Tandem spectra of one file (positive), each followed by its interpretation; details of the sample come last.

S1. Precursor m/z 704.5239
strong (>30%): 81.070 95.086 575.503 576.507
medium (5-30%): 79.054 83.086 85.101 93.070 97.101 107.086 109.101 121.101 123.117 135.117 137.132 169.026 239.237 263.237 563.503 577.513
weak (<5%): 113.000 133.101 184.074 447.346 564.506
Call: Ion formula C38H75NO8P+; adduct and structure open. (p = 1.00). Retention 5.6 min.
Annotated peaks: 79.054 = C6H7+; 81.070 = C6H9+; 83.086 = C6H11+; 85.101 = C6H13+; 93.070 = C7H9+; 95.086 = C7H11+; 97.101 = C7H13+; 107.086 = C8H11+; 109.101 = C8H13+; 113.000 = CH6O4P+; 121.101 = C9H13+; 123.117 = C9H15+; 133.101 = C10H13+; 135.117 = C10H15+; 137.132 = C10H17+; 169.026 = C4H10O5P+; 184.074 = C5H15NO4P+; 239.237 = C16H31O+; 263.237 = C18H31O+; 563.503 = C36H67O4+; 575.503 = C37H67O4+

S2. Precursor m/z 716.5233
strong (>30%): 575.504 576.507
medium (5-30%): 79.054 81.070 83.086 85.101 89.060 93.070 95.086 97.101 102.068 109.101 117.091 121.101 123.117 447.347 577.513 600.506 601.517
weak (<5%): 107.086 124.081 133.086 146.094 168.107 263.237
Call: PE 34:2, C39H74NO8P, [M+H]+; phosphatidylethanolamine by its class-specific fragments. Sum composition; the individual chains are not resolved. Retention 5.9 min.
Annotated peaks: 79.054 = C6H7+; 81.070 = C6H9+; 83.086 = C6H11+; 85.101 = C6H13+; 93.070 = C7H9+; 95.086 = C7H11+; 97.101 = C7H13+; 107.086 = C8H11+; 109.101 = C8H13+; 117.091 = C6H13O2+; 121.101 = C9H13+; 123.117 = C9H15+; 263.237 = C18H31O+; 447.347 = C28H47O4+; 575.504 = C37H67O4+

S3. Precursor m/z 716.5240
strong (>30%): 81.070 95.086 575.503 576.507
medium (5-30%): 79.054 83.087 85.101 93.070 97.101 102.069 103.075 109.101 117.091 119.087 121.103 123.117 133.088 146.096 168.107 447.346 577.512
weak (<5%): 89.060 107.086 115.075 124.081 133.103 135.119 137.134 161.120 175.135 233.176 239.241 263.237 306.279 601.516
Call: Fragments are those of a phosphatidylethanolamine. Mass fits PE 34:2, C39H74NO8P, as [M+H]+. Retention 6.0 min.
Annotated peaks: 79.054 = C6H7+; 81.070 = C6H9+; 83.087 = C6H11+; 85.101 = C6H13+; 93.070 = C7H9+; 95.086 = C7H11+; 97.101 = C7H13+; 103.075 = C5H11O2+; 107.086 = C8H11+; 109.101 = C8H13+; 115.075 = C6H11O2+; 117.091 = C6H13O2+; 123.117 = C9H15+; 146.096 = C10H12N+; 233.176 = C12H25O4+; 263.237 = C18H31O+; 306.279 = C20H36NO+; 447.346 = C28H47O4+; 575.503 = C37H67O4+

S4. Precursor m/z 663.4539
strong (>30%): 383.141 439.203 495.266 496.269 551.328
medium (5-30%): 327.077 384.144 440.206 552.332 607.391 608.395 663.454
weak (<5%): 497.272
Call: C42H63O4P, seen as [M+H]+. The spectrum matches Tris(2,4-di-tert-butylphenyl)phosphate, CC(C)(C)c1ccc(OP(=O)(Oc2ccc(C(C)(C)C)cc2C(C)(C)C)Oc2ccc(C(C)(C)C)cc2C(C)(C)C)c(C(C)(C)C)c1 (MSI level 2). Retention 5.8 min.
Annotated peaks: 327.077 = C18H16O4P+; 383.141 = C22H24O4P+; 439.203 = C26H32O4P+; 495.266 = C30H40O4P+; 551.328 = C34H48O4P+; 607.391 = C38H56O4P+ (C4H8 lost); 663.454 = C42H64O4P+ precursor

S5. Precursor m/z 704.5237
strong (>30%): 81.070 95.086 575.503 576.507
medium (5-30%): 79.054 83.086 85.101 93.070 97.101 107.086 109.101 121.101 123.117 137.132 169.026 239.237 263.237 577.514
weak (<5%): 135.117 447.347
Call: Ion formula C38H75NO8P+; adduct and structure open. (p = 0.97). Retention 5.7 min.
Annotated peaks: 79.054 = C6H7+; 81.070 = C6H9+; 83.086 = C6H11+; 85.101 = C6H13+; 93.070 = C7H9+; 95.086 = C7H11+; 97.101 = C7H13+; 107.086 = C8H11+; 109.101 = C8H13+; 121.101 = C9H13+; 123.117 = C9H15+; 135.117 = C10H15+; 137.132 = C10H17+; 169.026 = C4H10O5P+; 239.237 = C16H31O+; 263.237 = C18H31O+; 575.503 = C37H67O4+

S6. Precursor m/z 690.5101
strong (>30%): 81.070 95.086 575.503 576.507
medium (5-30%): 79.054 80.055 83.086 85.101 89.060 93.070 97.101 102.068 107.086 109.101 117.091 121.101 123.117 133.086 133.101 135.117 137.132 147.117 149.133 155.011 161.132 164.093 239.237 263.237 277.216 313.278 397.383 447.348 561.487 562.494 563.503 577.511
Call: Ion formula C37H73NO8P+; adduct and structure open. (p = 0.96). Retention 5.8 min.
Annotated peaks: 79.054 = C6H7+; 81.070 = C6H9+; 83.086 = C6H11+; 85.101 = C6H13+; 93.070 = C7H9+; 95.086 = C7H11+; 97.101 = C7H13+; 107.086 = C8H11+; 109.101 = C8H13+; 117.091 = C6H13O2+; 121.101 = C9H13+; 123.117 = C9H15+; 133.101 = C10H13+; 135.117 = C10H15+; 137.132 = C10H17+; 147.117 = C11H15+; 149.133 = C11H17+; 155.011 = C3H8O5P+; 161.132 = C12H17+; 239.237 = C16H31O+; 263.237 = C18H31O+; 277.216 = C18H29O2+; 561.487 = C36H65O4+; 562.494 = C32H69NO4P+; 563.503 = C36H67O4+

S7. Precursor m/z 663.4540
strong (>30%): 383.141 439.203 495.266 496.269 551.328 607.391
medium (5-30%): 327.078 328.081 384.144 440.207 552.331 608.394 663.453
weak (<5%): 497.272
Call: Level 2: Tris(2,4-di-tert-butylphenyl)phosphate | C42H63O4P | [M+H]+ | O(c1ccc(C(C)(C)C)cc1C(C)(C)C)P(=O)(Oc1ccc(C(C)(C)C)cc1C(C)(C)C)Oc1ccc(C(C)(C)C)cc1C(C)(C)C. Retention 5.9 min.
Annotated peaks: 327.078 = C18H16O4P+; 383.141 = C22H24O4P+; 439.203 = C26H32O4P+; 495.266 = C30H40O4P+; 551.328 = C34H48O4P+; 607.391 = C38H56O4P+ (C4H8 lost); 663.453 = C42H64O4P+ precursor

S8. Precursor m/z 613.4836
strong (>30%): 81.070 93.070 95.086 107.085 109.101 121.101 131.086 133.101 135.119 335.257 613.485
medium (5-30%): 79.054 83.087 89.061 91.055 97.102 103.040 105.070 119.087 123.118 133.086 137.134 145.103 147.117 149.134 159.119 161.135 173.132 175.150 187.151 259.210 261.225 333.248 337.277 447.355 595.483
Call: C39H65O5+; most likely C39H64O5 as [M+H]+. No structure assigned. Likely class: Glycerolipids. (p = 0.94). Retention 6.0 min.
Annotated peaks: 79.054 = C6H7+; 81.070 = C6H9+; 83.087 = C6H11+; 91.055 = C7H7+; 93.070 = C7H9+; 95.086 = C7H11+; 97.102 = C7H13+; 105.070 = C8H9+; 107.085 = C8H11+; 109.101 = C8H13+; 121.101 = C9H13+; 131.086 = C10H11+; 133.101 = C10H13+; 147.117 = C11H15+; 173.132 = C13H17+; 335.257 = C21H35O3+; 613.485 = C39H65O5+ precursor

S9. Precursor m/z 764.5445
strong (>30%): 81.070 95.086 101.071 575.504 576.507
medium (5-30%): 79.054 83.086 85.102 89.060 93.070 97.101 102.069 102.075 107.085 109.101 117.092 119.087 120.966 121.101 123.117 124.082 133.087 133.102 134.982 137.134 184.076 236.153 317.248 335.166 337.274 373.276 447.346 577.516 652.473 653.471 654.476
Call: Level 3: PG 34:2 | C40H75O10P | [M+NH4]+. Retention 5.8 min.
Annotated peaks: 79.054 = C6H7+; 81.070 = C6H9+; 83.086 = C6H11+; 85.102 = C6H13+; 93.070 = C7H9+; 95.086 = C7H11+; 97.101 = C7H13+; 107.085 = C8H11+; 109.101 = C8H13+; 121.101 = C9H13+; 123.117 = C9H15+; 133.102 = C10H13+; 317.248 = C21H33O2+; 337.274 = C21H37O3+; 373.276 = C24H37O3+; 575.504 = C37H67O4+; 577.516 = C37H69O4+; 652.473 = C37H67NO6P+

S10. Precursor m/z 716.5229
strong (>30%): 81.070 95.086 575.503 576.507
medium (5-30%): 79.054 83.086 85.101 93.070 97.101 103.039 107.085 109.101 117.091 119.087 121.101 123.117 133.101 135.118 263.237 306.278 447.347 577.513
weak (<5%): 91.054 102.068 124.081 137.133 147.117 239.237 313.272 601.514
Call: Lipid: PE 34:2 (C39H74NO8P, [M+H]+). Retention 5.8 min.
Annotated peaks: 79.054 = C6H7+; 81.070 = C6H9+; 83.086 = C6H11+; 85.101 = C6H13+; 91.054 = C7H7+; 93.070 = C7H9+; 95.086 = C7H11+; 97.101 = C7H13+; 103.039 = C4H7O3+; 107.085 = C8H11+; 109.101 = C8H13+; 117.091 = C6H13O2+; 121.101 = C9H13+; 123.117 = C9H15+; 133.101 = C10H13+; 137.133 = C10H17+; 147.117 = C11H15+; 239.237 = C16H31O+; 263.237 = C18H31O+; 306.278 = C20H36NO+; 313.272 = C19H37O3+; 447.347 = C28H47O4+; 575.503 = C37H67O4+

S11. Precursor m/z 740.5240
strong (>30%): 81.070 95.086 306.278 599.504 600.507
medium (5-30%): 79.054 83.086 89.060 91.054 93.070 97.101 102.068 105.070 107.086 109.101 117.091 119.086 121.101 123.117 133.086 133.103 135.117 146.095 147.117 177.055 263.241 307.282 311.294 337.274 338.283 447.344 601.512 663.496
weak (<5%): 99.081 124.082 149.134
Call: Level 3: PE 36:4 | C41H74NO8P | [M+H]+. Retention 6.0 min.
Annotated peaks: 79.054 = C6H7+; 81.070 = C6H9+; 83.086 = C6H11+; 91.054 = C7H7+; 93.070 = C7H9+; 95.086 = C7H11+; 97.101 = C7H13+; 99.081 = C6H11O+; 105.070 = C8H9+; 107.086 = C8H11+; 109.101 = C8H13+; 117.091 = C6H13O2+; 119.086 = C9H11+; 121.101 = C9H13+; 123.117 = C9H15+; 135.117 = C10H15+; 147.117 = C11H15+; 177.055 = C10H9O3+; 306.278 = C20H36NO+; 311.294 = C20H39O2+; 337.274 = C21H37O3+; 447.344 = C28H47O4+; 599.504 = C39H67O4+; 663.496 = C36H72O8P+ (C5H3N lost)

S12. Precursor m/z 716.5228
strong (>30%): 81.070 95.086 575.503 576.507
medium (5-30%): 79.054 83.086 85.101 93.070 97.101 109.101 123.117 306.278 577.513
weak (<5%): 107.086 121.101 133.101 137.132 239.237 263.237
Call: Fragments are those of a phosphatidylethanolamine. Mass fits PE 34:2, C39H74NO8P, as [M+H]+. Only the total of carbons and double bonds is known. Retention 5.7 min.
Annotated peaks: 79.054 = C6H7+; 81.070 = C6H9+; 83.086 = C6H11+; 85.101 = C6H13+; 93.070 = C7H9+; 95.086 = C7H11+; 97.101 = C7H13+; 107.086 = C8H11+; 109.101 = C8H13+; 121.101 = C9H13+; 123.117 = C9H15+; 133.101 = C10H13+; 137.132 = C10H17+; 239.237 = C16H31O+; 263.237 = C18H31O+; 306.278 = C20H36NO+; 575.503 = C37H67O4+

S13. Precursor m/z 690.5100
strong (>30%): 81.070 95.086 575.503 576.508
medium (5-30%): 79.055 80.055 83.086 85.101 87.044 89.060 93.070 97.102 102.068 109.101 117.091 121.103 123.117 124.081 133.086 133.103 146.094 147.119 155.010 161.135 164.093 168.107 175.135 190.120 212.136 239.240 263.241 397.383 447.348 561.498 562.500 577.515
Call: Ion formula C37H73NO8P+; adduct and structure open. (p = 0.96). Retention 6.0 min.
Annotated peaks: 79.055 = C6H7+; 81.070 = C6H9+; 83.086 = C6H11+; 85.101 = C6H13+; 87.044 = C4H7O2+; 93.070 = C7H9+; 95.086 = C7H11+; 97.102 = C7H13+; 109.101 = C8H13+; 117.091 = C6H13O2+; 123.117 = C9H15+; 155.010 = C3H8O5P+; 561.498 = C33H70O4P+; 562.500 = C32H69NO4P+

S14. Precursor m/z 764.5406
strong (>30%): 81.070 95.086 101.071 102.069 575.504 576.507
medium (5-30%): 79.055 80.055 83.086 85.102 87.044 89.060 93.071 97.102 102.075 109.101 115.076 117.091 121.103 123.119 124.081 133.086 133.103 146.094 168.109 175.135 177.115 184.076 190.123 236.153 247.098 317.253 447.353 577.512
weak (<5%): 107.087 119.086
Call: PG 34:2, C40H75O10P, [M+NH4]+; phosphatidylglycerol (or its isomer BMP) by its class-specific fragments. Only the total of carbons and double bonds is known. Retention 6.0 min.
Annotated peaks: 79.055 = C6H7+; 81.070 = C6H9+; 83.086 = C6H11+; 85.102 = C6H13+; 87.044 = C4H7O2+; 93.071 = C7H9+; 95.086 = C7H11+; 97.102 = C7H13+; 109.101 = C8H13+; 115.076 = C6H11O2+; 117.091 = C6H13O2+; 119.086 = C9H11+; 190.123 = C12H16NO+; 247.098 = C14H15O4+; 575.504 = C37H67O4+

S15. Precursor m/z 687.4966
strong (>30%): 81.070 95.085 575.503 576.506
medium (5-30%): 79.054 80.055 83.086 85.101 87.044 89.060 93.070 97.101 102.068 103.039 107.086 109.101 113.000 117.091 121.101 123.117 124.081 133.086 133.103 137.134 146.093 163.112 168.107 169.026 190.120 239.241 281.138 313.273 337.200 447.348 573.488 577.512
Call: C38H72O8P+; most likely C38H71O8P as [M+H]+. No structure assigned. Likely class: Glycerophospholipids. (p = 0.94). Retention 5.7 min.
Candidates for C38H71O8P [M+H]+, with the chance of each: CCCCCC=CCC=CCCCCCCCC(=O)OC(COC(=O)CCCCCCCCCCCCCCC)COP(=O)(O)OC (0.30); CCCCCC=CCC=CCCCCCCCC(=O)OCC(COP(=O)(O)OC)OC(=O)CCCCCCCCCCCCCCC (in silico) (0.05); not listed (0.65)
Annotated peaks: 79.054 = C6H7+; 81.070 = C6H9+; 83.086 = C6H11+; 85.101 = C6H13+; 87.044 = C4H7O2+; 93.070 = C7H9+; 95.085 = C7H11+; 97.101 = C7H13+; 103.039 = C4H7O3+; 107.086 = C8H11+; 109.101 = C8H13+; 113.000 = CH6O4P+; 117.091 = C6H13O2+; 121.101 = C9H13+; 123.117 = C9H15+; 163.112 = C11H15O+; 169.026 = C4H10O5P+; 281.138 = C15H21O5+; 313.273 = C19H37O3+; 337.200 = C19H29O5+; 447.348 = C28H47O4+; 573.488 = C37H65O4+; 575.503 = C37H67O4+

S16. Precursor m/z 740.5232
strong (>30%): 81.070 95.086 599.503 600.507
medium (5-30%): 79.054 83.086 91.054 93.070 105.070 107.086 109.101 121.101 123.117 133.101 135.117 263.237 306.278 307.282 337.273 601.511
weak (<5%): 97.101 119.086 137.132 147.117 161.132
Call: [M+H]+ of PE 36:4, C41H74NO8P (rule-based lipid annotation). Retention 5.6 min.
Annotated peaks: 79.054 = C6H7+; 81.070 = C6H9+; 83.086 = C6H11+; 91.054 = C7H7+; 93.070 = C7H9+; 95.086 = C7H11+; 97.101 = C7H13+; 105.070 = C8H9+; 107.086 = C8H11+; 109.101 = C8H13+; 119.086 = C9H11+; 121.101 = C9H13+; 123.117 = C9H15+; 133.101 = C10H13+; 135.117 = C10H15+; 137.132 = C10H17+; 147.117 = C11H15+; 161.132 = C12H17+; 263.237 = C18H31O+; 306.278 = C20H36NO+; 337.273 = C21H37O3+; 599.503 = C39H67O4+

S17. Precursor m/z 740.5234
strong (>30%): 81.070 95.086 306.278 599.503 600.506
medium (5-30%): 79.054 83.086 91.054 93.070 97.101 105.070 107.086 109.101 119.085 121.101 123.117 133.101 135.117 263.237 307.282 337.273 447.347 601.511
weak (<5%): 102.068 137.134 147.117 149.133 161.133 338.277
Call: Level 3: PE 36:4 | C41H74NO8P | [M+H]+. Only the total of carbons and double bonds is known. Retention 5.7 min.
Annotated peaks: 79.054 = C6H7+; 81.070 = C6H9+; 83.086 = C6H11+; 91.054 = C7H7+; 93.070 = C7H9+; 95.086 = C7H11+; 97.101 = C7H13+; 105.070 = C8H9+; 107.086 = C8H11+; 109.101 = C8H13+; 119.085 = C9H11+; 121.101 = C9H13+; 123.117 = C9H15+; 133.101 = C10H13+; 135.117 = C10H15+; 147.117 = C11H15+; 149.133 = C11H17+; 161.133 = C12H17+; 263.237 = C18H31O+; 306.278 = C20H36NO+; 337.273 = C21H37O3+; 447.347 = C28H47O4+; 599.503 = C39H67O4+

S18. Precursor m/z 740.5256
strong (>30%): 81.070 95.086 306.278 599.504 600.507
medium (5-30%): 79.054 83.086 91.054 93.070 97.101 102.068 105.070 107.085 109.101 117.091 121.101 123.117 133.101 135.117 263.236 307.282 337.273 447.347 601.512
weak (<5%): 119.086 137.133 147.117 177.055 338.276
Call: PE 36:4, C41H74NO8P, [M+H]+; phosphatidylethanolamine by its class-specific fragments. Retention 5.9 min.
Annotated peaks: 79.054 = C6H7+; 81.070 = C6H9+; 83.086 = C6H11+; 91.054 = C7H7+; 93.070 = C7H9+; 95.086 = C7H11+; 97.101 = C7H13+; 105.070 = C8H9+; 107.085 = C8H11+; 109.101 = C8H13+; 117.091 = C6H13O2+; 119.086 = C9H11+; 121.101 = C9H13+; 123.117 = C9H15+; 133.101 = C10H13+; 135.117 = C10H15+; 137.133 = C10H17+; 147.117 = C11H15+; 177.055 = C10H9O3+; 263.236 = C18H31O+; 306.278 = C20H36NO+; 337.273 = C21H37O3+; 447.347 = C28H47O4+; 599.504 = C39H67O4+

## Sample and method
Species: Zea mays with Bacillus subtilis
Acquired on: Q-Exactive
Preparation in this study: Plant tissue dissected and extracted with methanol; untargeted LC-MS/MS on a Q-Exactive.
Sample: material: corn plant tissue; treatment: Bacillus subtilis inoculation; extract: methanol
Study: Corn-Bacillus Interaction V
